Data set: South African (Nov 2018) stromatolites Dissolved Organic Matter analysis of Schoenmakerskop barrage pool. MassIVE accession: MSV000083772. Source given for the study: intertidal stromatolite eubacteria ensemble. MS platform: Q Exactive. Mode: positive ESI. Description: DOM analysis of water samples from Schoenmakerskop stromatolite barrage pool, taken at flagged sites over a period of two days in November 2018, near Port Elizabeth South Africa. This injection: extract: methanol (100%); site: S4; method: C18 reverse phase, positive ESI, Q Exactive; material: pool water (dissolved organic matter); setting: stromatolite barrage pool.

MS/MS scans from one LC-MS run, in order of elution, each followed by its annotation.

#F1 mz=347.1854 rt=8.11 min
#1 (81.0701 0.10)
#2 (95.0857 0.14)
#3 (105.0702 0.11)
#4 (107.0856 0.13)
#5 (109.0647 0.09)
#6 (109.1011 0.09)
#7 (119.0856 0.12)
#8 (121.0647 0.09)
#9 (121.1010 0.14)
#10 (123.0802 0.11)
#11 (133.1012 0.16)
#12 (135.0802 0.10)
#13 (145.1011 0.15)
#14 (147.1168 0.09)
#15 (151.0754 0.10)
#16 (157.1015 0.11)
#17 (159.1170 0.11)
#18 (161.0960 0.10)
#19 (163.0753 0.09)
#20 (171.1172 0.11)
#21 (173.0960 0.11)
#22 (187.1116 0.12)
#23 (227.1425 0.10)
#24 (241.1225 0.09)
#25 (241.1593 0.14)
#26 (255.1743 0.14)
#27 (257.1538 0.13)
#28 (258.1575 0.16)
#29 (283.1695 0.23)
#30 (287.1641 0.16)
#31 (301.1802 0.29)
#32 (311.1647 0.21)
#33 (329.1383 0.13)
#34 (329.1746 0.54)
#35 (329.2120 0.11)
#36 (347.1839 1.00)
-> Ion formula C20H27O5+; adduct and structure open. (p = 1.00).
Peak formulas, by exact mass: m/z 81.0701 C6H9+; m/z 95.0857 C7H11+; m/z 105.0702 C8H9+; m/z 107.0856 C8H11+; m/z 109.0647 C7H9O+; m/z 109.1011 C8H13+; m/z 119.0856 C9H11+; m/z 121.0647 C8H9O+; m/z 121.1010 C9H13+; m/z 123.0802 C8H11O+; m/z 133.1012 C10H13+; m/z 135.0802 C9H11O+; m/z 145.1011 C11H13+; m/z 147.1168 C11H15+; m/z 151.0754 C9H11O2+; m/z 157.1015 C12H13+; m/z 159.1170 C12H15+; m/z 161.0960 C11H13O+; m/z 163.0753 C10H11O2+; m/z 171.1172 C13H15+; m/z 173.0960 C12H13O+; m/z 187.1116 C13H15O+; m/z 227.1425 C16H19O+; m/z 241.1225 C16H17O2+; m/z 241.1593 C17H21O+; m/z 255.1743 C18H23O+; m/z 257.1538 C17H21O2+; m/z 283.1695 C19H23O2+; m/z 287.1641 C18H23O3+; m/z 301.1802 C19H25O3+; m/z 311.1647 C20H23O3+; m/z 329.1746 C20H25O4+; m/z 347.1839 C20H27O5+ precursor

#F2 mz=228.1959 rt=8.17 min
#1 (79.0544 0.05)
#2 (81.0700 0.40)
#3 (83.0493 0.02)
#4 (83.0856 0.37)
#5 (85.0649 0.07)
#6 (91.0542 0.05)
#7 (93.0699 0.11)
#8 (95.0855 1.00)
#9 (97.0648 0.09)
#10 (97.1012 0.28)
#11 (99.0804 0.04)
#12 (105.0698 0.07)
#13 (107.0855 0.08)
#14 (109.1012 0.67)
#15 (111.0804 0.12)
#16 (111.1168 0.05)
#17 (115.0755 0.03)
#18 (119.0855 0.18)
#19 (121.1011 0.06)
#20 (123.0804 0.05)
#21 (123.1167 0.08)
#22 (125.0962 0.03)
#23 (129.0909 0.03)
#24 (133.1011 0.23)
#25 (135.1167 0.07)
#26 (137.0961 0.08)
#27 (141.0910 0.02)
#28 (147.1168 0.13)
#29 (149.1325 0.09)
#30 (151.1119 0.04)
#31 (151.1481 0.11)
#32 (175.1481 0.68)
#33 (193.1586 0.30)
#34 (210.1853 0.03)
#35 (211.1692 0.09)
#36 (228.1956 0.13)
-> Ion formula C13H26NO2+; adduct and structure open. Class: Fatty Acyls. (p = 1.00).
Peak formulas, by exact mass: m/z 79.0544 C6H7+; m/z 81.0700 C6H9+; m/z 83.0856 C6H11+; m/z 85.0649 C5H9O+; m/z 91.0542 C7H7+; m/z 93.0699 C7H9+; m/z 95.0855 C7H11+; m/z 97.0648 C6H9O+; m/z 97.1012 C7H13+; m/z 99.0804 C6H11O+; m/z 105.0698 C8H9+; m/z 107.0855 C8H11+; m/z 109.1012 C8H13+; m/z 111.0804 C7H11O+; m/z 111.1168 C8H15+; m/z 119.0855 C9H11+; m/z 121.1011 C9H13+; m/z 123.0804 C8H11O+; m/z 123.1167 C9H15+; m/z 133.1011 C10H13+; m/z 135.1167 C10H15+; m/z 147.1168 C11H15+; m/z 149.1325 C11H17+; m/z 151.1481 C11H19+; m/z 175.1481 C13H19+; m/z 193.1586 C13H21O+; m/z 211.1692 C13H23O2+; m/z 228.1956 C13H26NO2+ precursor

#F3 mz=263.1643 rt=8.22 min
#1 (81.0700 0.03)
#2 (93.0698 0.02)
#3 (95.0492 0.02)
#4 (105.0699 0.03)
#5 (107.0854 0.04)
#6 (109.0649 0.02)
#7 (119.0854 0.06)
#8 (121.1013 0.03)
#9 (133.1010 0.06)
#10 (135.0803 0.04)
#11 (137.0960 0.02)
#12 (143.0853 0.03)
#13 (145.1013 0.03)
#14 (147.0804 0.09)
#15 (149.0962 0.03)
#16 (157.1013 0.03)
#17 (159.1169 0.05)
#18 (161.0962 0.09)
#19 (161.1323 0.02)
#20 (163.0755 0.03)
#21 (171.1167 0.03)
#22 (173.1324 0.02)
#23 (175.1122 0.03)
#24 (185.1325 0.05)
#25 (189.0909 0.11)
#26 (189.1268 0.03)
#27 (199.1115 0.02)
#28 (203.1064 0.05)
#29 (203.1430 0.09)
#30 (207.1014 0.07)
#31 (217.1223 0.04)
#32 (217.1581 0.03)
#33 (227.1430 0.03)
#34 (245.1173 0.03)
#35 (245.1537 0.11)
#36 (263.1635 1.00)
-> Ion formula C16H23O3+; adduct and structure open. (p = 1.00).
Peak formulas, by exact mass: m/z 81.0700 C6H9+; m/z 93.0698 C7H9+; m/z 95.0492 C6H7O+; m/z 105.0699 C8H9+; m/z 107.0854 C8H11+; m/z 109.0649 C7H9O+; m/z 119.0854 C9H11+; m/z 121.1013 C9H13+; m/z 133.1010 C10H13+; m/z 135.0803 C9H11O+; m/z 137.0960 C9H13O+; m/z 143.0853 C11H11+; m/z 145.1013 C11H13+; m/z 147.0804 C10H11O+; m/z 149.0962 C10H13O+; m/z 157.1013 C12H13+; m/z 159.1169 C12H15+; m/z 161.0962 C11H13O+; m/z 161.1323 C12H17+; m/z 163.0755 C10H11O2+; m/z 171.1167 C13H15+; m/z 173.1324 C13H17+; m/z 175.1122 C12H15O+; m/z 185.1325 C14H17+; m/z 189.0909 C12H13O2+; m/z 189.1268 C13H17O+; m/z 199.1115 C14H15O+; m/z 203.1064 C13H15O2+; m/z 203.1430 C14H19O+; m/z 207.1014 C12H15O3+; m/z 217.1223 C14H17O2+; m/z 217.1581 C15H21O+; m/z 227.1430 C16H19O+; m/z 245.1537 C16H21O2+; m/z 263.1635 C16H23O3+ precursor

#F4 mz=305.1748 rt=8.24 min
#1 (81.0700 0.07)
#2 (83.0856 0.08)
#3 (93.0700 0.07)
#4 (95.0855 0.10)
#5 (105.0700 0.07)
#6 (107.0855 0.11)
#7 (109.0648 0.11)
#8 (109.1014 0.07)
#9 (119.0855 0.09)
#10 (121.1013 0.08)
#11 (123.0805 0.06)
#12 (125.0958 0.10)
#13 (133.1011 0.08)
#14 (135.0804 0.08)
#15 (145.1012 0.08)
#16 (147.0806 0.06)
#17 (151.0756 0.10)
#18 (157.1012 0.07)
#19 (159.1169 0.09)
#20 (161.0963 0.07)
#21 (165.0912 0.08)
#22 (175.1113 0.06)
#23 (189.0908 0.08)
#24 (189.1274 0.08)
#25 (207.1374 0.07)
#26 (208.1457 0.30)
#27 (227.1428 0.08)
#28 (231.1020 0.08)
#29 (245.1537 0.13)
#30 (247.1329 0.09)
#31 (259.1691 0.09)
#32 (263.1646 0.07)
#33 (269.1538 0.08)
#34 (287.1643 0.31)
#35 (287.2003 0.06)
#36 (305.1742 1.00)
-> Ion formula C18H25O4+; adduct and structure open. (p = 1.00).
Peak formulas, by exact mass: m/z 81.0700 C6H9+; m/z 83.0856 C6H11+; m/z 93.0700 C7H9+; m/z 95.0855 C7H11+; m/z 105.0700 C8H9+; m/z 107.0855 C8H11+; m/z 109.0648 C7H9O+; m/z 109.1014 C8H13+; m/z 119.0855 C9H11+; m/z 121.1013 C9H13+; m/z 123.0805 C8H11O+; m/z 125.0958 C8H13O+; m/z 133.1011 C10H13+; m/z 135.0804 C9H11O+; m/z 145.1012 C11H13+; m/z 147.0806 C10H11O+; m/z 151.0756 C9H11O2+; m/z 157.1012 C12H13+; m/z 159.1169 C12H15+; m/z 161.0963 C11H13O+; m/z 165.0912 C10H13O2+; m/z 175.1113 C12H15O+; m/z 189.0908 C12H13O2+; m/z 189.1274 C13H17O+; m/z 207.1374 C13H19O2+; m/z 208.1457 C13H20O2+•; m/z 227.1428 C16H19O+; m/z 231.1020 C14H15O3+; m/z 245.1537 C16H21O2+; m/z 247.1329 C15H19O3+; m/z 259.1691 C17H23O2+; m/z 263.1646 C16H23O3+; m/z 269.1538 C18H21O2+; m/z 287.1643 C18H23O3+; m/z 305.1742 C18H25O4+ precursor

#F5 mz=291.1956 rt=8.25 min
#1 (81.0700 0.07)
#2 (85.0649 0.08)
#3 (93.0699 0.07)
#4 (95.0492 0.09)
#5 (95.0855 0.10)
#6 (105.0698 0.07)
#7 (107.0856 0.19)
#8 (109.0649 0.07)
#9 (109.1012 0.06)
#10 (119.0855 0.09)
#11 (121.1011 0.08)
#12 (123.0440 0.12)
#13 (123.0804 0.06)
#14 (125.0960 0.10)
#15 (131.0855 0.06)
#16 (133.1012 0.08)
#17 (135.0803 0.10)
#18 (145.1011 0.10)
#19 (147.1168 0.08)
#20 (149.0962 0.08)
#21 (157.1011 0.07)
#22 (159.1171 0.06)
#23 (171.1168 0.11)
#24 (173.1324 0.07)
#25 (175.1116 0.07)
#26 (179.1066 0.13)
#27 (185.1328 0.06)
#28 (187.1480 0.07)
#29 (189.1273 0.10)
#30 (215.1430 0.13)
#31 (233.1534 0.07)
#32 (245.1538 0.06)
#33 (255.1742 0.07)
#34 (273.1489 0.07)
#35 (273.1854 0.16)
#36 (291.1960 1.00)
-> Ion formula C18H27O3+; adduct and structure open. (p = 1.00).
Peak formulas, by exact mass: m/z 81.0700 C6H9+; m/z 85.0649 C5H9O+; m/z 93.0699 C7H9+; m/z 95.0492 C6H7O+; m/z 95.0855 C7H11+; m/z 105.0698 C8H9+; m/z 107.0856 C8H11+; m/z 109.0649 C7H9O+; m/z 109.1012 C8H13+; m/z 119.0855 C9H11+; m/z 121.1011 C9H13+; m/z 123.0440 C7H7O2+; m/z 123.0804 C8H11O+; m/z 125.0960 C8H13O+; m/z 131.0855 C10H11+; m/z 133.1012 C10H13+; m/z 135.0803 C9H11O+; m/z 145.1011 C11H13+; m/z 147.1168 C11H15+; m/z 149.0962 C10H13O+; m/z 157.1011 C12H13+; m/z 159.1171 C12H15+; m/z 171.1168 C13H15+; m/z 173.1324 C13H17+; m/z 175.1116 C12H15O+; m/z 179.1066 C11H15O2+; m/z 185.1328 C14H17+; m/z 187.1480 C14H19+; m/z 189.1273 C13H17O+; m/z 215.1430 C15H19O+; m/z 233.1534 C15H21O2+; m/z 245.1538 C16H21O2+; m/z 255.1742 C18H23O+; m/z 273.1854 C18H25O2+; m/z 291.1960 C18H27O3+ precursor

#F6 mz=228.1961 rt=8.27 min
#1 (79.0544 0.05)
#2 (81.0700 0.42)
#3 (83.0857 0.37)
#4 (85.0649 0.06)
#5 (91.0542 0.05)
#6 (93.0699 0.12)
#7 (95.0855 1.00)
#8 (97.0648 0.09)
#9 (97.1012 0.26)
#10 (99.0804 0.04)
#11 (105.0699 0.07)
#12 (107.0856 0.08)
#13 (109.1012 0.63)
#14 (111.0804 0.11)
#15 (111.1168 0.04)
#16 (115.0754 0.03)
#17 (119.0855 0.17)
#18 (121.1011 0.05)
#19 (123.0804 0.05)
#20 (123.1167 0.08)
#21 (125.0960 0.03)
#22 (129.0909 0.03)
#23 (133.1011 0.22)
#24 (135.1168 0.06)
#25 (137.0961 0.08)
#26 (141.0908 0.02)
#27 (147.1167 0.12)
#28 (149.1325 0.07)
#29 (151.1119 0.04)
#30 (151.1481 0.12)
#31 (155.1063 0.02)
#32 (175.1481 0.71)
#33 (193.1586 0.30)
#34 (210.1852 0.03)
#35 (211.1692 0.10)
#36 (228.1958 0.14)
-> Ion formula C13H26NO2+; adduct and structure open. Class: Fatty Acyls. (p = 1.00).
Peak formulas, by exact mass: m/z 79.0544 C6H7+; m/z 81.0700 C6H9+; m/z 83.0857 C6H11+; m/z 85.0649 C5H9O+; m/z 91.0542 C7H7+; m/z 93.0699 C7H9+; m/z 95.0855 C7H11+; m/z 97.0648 C6H9O+; m/z 97.1012 C7H13+; m/z 105.0699 C8H9+; m/z 107.0856 C8H11+; m/z 109.1012 C8H13+; m/z 111.0804 C7H11O+; m/z 111.1168 C8H15+; m/z 119.0855 C9H11+; m/z 121.1011 C9H13+; m/z 123.0804 C8H11O+; m/z 123.1167 C9H15+; m/z 133.1011 C10H13+; m/z 135.1168 C10H15+; m/z 147.1167 C11H15+; m/z 149.1325 C11H17+; m/z 151.1481 C11H19+; m/z 175.1481 C13H19+; m/z 193.1586 C13H21O+; m/z 211.1692 C13H23O2+; m/z 228.1958 C13H26NO2+ precursor

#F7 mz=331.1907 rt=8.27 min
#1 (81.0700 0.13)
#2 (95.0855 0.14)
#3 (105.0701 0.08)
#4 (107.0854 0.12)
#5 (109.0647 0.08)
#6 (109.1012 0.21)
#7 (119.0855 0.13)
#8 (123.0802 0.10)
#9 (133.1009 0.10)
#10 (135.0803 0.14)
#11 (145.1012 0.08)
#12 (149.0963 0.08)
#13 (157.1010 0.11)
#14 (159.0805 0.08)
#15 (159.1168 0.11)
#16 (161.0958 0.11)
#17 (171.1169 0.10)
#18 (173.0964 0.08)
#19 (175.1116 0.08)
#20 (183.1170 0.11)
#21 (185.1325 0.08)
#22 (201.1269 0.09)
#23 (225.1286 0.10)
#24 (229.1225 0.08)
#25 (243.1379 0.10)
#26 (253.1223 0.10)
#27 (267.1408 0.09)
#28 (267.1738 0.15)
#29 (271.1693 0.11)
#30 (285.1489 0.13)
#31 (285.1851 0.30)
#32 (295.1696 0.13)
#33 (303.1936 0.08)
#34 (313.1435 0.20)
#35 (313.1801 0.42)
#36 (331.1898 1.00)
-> Ion formula C20H27O4+; adduct and structure open. (p = 1.00).
Peak formulas, by exact mass: m/z 81.0700 C6H9+; m/z 95.0855 C7H11+; m/z 105.0701 C8H9+; m/z 107.0854 C8H11+; m/z 109.0647 C7H9O+; m/z 109.1012 C8H13+; m/z 119.0855 C9H11+; m/z 123.0802 C8H11O+; m/z 133.1009 C10H13+; m/z 135.0803 C9H11O+; m/z 145.1012 C11H13+; m/z 149.0963 C10H13O+; m/z 157.1010 C12H13+; m/z 159.0805 C11H11O+; m/z 159.1168 C12H15+; m/z 161.0958 C11H13O+; m/z 171.1169 C13H15+; m/z 173.0964 C12H13O+; m/z 175.1116 C12H15O+; m/z 183.1170 C14H15+; m/z 185.1325 C14H17+; m/z 201.1269 C14H17O+; m/z 229.1225 C15H17O2+; m/z 243.1379 C16H19O2+; m/z 253.1223 C17H17O2+; m/z 267.1738 C19H23O+; m/z 271.1693 C18H23O2+; m/z 285.1489 C18H21O3+; m/z 285.1851 C19H25O2+; m/z 295.1696 C20H23O2+; m/z 313.1801 C20H25O3+; m/z 331.1898 C20H27O4+ precursor

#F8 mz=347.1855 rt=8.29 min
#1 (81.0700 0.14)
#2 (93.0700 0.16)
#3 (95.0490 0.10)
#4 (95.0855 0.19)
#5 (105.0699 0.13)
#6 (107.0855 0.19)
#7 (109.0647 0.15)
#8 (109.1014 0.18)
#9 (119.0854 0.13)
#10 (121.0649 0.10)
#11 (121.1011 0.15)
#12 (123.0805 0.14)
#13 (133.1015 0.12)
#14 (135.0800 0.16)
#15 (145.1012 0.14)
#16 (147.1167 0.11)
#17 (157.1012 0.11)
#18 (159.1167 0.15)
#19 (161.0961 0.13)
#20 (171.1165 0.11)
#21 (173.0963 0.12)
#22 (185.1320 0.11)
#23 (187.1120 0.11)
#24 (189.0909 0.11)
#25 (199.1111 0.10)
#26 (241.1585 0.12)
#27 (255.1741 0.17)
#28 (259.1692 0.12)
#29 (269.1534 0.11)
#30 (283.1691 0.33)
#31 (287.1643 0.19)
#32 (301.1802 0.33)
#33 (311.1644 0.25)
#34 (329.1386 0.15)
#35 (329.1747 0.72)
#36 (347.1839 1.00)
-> Ion formula C20H27O5+; adduct and structure open. (p = 1.00).
Peak formulas, by exact mass: m/z 81.0700 C6H9+; m/z 93.0700 C7H9+; m/z 95.0490 C6H7O+; m/z 95.0855 C7H11+; m/z 105.0699 C8H9+; m/z 107.0855 C8H11+; m/z 109.0647 C7H9O+; m/z 109.1014 C8H13+; m/z 119.0854 C9H11+; m/z 121.0649 C8H9O+; m/z 121.1011 C9H13+; m/z 123.0805 C8H11O+; m/z 133.1015 C10H13+; m/z 135.0800 C9H11O+; m/z 145.1012 C11H13+; m/z 147.1167 C11H15+; m/z 157.1012 C12H13+; m/z 159.1167 C12H15+; m/z 161.0961 C11H13O+; m/z 171.1165 C13H15+; m/z 173.0963 C12H13O+; m/z 185.1320 C14H17+; m/z 187.1120 C13H15O+; m/z 189.0909 C12H13O2+; m/z 199.1111 C14H15O+; m/z 241.1585 C17H21O+; m/z 255.1741 C18H23O+; m/z 259.1692 C17H23O2+; m/z 269.1534 C18H21O2+; m/z 283.1691 C19H23O2+; m/z 287.1643 C18H23O3+; m/z 301.1802 C19H25O3+; m/z 311.1644 C20H23O3+; m/z 329.1747 C20H25O4+; m/z 347.1839 C20H27O5+ precursor

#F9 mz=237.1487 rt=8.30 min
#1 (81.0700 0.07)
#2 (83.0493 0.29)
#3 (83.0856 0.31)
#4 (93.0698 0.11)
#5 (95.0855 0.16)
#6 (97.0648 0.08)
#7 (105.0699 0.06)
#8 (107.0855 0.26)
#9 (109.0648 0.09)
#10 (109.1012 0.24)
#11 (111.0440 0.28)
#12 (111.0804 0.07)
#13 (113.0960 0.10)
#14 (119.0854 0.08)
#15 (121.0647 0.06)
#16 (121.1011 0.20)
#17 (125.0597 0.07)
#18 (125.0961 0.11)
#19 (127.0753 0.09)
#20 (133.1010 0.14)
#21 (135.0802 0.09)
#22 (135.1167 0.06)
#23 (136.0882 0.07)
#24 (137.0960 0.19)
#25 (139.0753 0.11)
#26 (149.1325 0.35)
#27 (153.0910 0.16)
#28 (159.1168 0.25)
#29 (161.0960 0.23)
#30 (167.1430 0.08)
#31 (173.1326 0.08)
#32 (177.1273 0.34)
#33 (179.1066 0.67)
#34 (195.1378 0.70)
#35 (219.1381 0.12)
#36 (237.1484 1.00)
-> Ion C14H21O3+, likely [M+H]+ of C14H20O3; structure open. (p = 0.78).
Peak formulas, by exact mass: m/z 81.0700 C6H9+; m/z 83.0493 C5H7O+; m/z 83.0856 C6H11+; m/z 93.0698 C7H9+; m/z 95.0855 C7H11+; m/z 97.0648 C6H9O+; m/z 105.0699 C8H9+; m/z 107.0855 C8H11+; m/z 109.0648 C7H9O+; m/z 109.1012 C8H13+; m/z 111.0440 C6H7O2+; m/z 111.0804 C7H11O+; m/z 113.0960 C7H13O+; m/z 119.0854 C9H11+; m/z 121.0647 C8H9O+; m/z 121.1011 C9H13+; m/z 125.0597 C7H9O2+; m/z 125.0961 C8H13O+; m/z 127.0753 C7H11O2+; m/z 133.1010 C10H13+; m/z 135.0802 C9H11O+; m/z 135.1167 C10H15+; m/z 137.0960 C9H13O+; m/z 139.0753 C8H11O2+; m/z 149.1325 C11H17+; m/z 153.0910 C9H13O2+; m/z 159.1168 C12H15+; m/z 161.0960 C11H13O+; m/z 167.1430 C11H19O+; m/z 173.1326 C13H17+; m/z 177.1273 C12H17O+; m/z 179.1066 C11H15O2+; m/z 195.1378 C12H19O2+; m/z 219.1381 C14H19O2+; m/z 237.1484 C14H21O3+ precursor

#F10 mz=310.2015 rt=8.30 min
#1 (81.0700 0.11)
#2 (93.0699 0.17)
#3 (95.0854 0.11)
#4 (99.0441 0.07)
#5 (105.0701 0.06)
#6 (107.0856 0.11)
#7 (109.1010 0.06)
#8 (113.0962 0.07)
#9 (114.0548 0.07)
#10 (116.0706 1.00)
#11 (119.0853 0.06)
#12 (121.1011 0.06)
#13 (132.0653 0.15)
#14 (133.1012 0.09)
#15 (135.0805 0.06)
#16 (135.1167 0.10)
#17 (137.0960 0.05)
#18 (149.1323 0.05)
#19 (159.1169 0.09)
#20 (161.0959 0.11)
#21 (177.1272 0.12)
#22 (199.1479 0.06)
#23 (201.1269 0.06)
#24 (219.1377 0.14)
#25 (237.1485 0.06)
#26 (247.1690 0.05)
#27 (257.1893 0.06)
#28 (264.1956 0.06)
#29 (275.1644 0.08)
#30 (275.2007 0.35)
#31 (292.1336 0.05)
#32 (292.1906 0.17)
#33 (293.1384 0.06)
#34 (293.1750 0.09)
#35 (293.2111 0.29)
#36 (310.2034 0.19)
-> Ion formula C17H28NO4+; adduct and structure open. (p = 0.99).
Peak formulas, by exact mass: m/z 81.0700 C6H9+; m/z 93.0699 C7H9+; m/z 95.0854 C7H11+; m/z 99.0441 C5H7O2+; m/z 105.0701 C8H9+; m/z 107.0856 C8H11+; m/z 109.1010 C8H13+; m/z 113.0962 C7H13O+; m/z 114.0548 C5H8NO2+; m/z 116.0706 C5H10NO2+; m/z 119.0853 C9H11+; m/z 121.1011 C9H13+; m/z 132.0653 C5H10NO3+; m/z 133.1012 C10H13+; m/z 135.0805 C9H11O+; m/z 135.1167 C10H15+; m/z 137.0960 C9H13O+; m/z 149.1323 C11H17+; m/z 159.1169 C12H15+; m/z 161.0959 C11H13O+; m/z 177.1272 C12H17O+; m/z 199.1479 C15H19+; m/z 201.1269 C14H17O+; m/z 219.1377 C14H19O2+; m/z 237.1485 C14H21O3+; m/z 247.1690 C16H23O2+; m/z 264.1956 C16H26NO2+; m/z 275.1644 C17H23O3+; m/z 292.1906 C17H26NO3+; m/z 293.1750 C17H25O4+; m/z 310.2034 C17H28NO4+ precursor

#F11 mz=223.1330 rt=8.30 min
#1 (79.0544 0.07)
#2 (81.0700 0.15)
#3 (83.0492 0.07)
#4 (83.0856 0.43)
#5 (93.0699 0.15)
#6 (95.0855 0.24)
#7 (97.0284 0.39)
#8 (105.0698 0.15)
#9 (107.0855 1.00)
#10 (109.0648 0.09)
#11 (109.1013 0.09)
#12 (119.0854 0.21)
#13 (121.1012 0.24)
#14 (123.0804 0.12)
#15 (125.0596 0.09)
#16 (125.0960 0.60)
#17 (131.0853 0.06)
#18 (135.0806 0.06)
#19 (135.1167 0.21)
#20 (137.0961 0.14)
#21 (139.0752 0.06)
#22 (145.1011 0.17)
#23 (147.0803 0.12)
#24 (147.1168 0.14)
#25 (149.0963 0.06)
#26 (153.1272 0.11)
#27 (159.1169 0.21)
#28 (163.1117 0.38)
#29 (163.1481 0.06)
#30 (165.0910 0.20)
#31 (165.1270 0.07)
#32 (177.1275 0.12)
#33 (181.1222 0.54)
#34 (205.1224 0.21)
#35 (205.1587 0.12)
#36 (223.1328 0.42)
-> Ion formula C13H19O3+; adduct and structure open. (p = 1.00).
Peak formulas, by exact mass: m/z 79.0544 C6H7+; m/z 81.0700 C6H9+; m/z 83.0492 C5H7O+; m/z 83.0856 C6H11+; m/z 93.0699 C7H9+; m/z 95.0855 C7H11+; m/z 97.0284 C5H5O2+; m/z 105.0698 C8H9+; m/z 107.0855 C8H11+; m/z 109.0648 C7H9O+; m/z 109.1013 C8H13+; m/z 119.0854 C9H11+; m/z 121.1012 C9H13+; m/z 123.0804 C8H11O+; m/z 125.0596 C7H9O2+; m/z 125.0960 C8H13O+; m/z 131.0853 C10H11+; m/z 135.0806 C9H11O+; m/z 135.1167 C10H15+; m/z 137.0961 C9H13O+; m/z 139.0752 C8H11O2+; m/z 145.1011 C11H13+; m/z 147.0803 C10H11O+; m/z 147.1168 C11H15+; m/z 149.0963 C10H13O+; m/z 153.1272 C10H17O+; m/z 159.1169 C12H15+; m/z 163.1117 C11H15O+; m/z 165.0910 C10H13O2+; m/z 165.1270 C11H17O+; m/z 177.1275 C12H17O+; m/z 181.1222 C11H17O2+; m/z 205.1224 C13H17O2+; m/z 223.1328 C13H19O3+ precursor

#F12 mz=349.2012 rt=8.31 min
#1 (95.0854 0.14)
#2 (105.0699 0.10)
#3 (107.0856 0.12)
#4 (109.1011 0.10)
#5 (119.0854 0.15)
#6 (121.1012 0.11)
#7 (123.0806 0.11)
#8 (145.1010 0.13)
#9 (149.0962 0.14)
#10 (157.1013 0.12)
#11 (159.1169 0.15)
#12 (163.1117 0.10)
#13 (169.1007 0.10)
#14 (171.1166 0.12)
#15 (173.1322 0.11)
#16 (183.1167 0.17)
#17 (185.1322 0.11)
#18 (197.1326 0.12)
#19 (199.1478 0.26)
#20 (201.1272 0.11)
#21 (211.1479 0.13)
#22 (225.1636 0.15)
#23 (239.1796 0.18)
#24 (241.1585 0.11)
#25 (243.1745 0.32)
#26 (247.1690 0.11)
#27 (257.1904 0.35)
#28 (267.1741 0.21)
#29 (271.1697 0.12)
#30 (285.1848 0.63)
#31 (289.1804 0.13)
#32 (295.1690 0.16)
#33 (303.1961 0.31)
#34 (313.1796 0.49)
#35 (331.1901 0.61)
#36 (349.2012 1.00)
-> Ion formula C20H29O5+; adduct and structure open. (p = 1.00).
Peak formulas, by exact mass: m/z 95.0854 C7H11+; m/z 105.0699 C8H9+; m/z 107.0856 C8H11+; m/z 109.1011 C8H13+; m/z 119.0854 C9H11+; m/z 121.1012 C9H13+; m/z 123.0806 C8H11O+; m/z 145.1010 C11H13+; m/z 149.0962 C10H13O+; m/z 157.1013 C12H13+; m/z 159.1169 C12H15+; m/z 163.1117 C11H15O+; m/z 169.1007 C13H13+; m/z 171.1166 C13H15+; m/z 173.1322 C13H17+; m/z 183.1167 C14H15+; m/z 185.1322 C14H17+; m/z 197.1326 C15H17+; m/z 199.1478 C15H19+; m/z 201.1272 C14H17O+; m/z 211.1479 C16H19+; m/z 225.1636 C17H21+; m/z 239.1796 C18H23+; m/z 241.1585 C17H21O+; m/z 243.1745 C17H23O+; m/z 247.1690 C16H23O2+; m/z 257.1904 C18H25O+; m/z 267.1741 C19H23O+; m/z 271.1697 C18H23O2+; m/z 285.1848 C19H25O2+; m/z 289.1804 C18H25O3+; m/z 295.1690 C20H23O2+; m/z 303.1961 C19H27O3+; m/z 313.1796 C20H25O3+; m/z 331.1901 C20H27O4+; m/z 349.2012 C20H29O5+ precursor
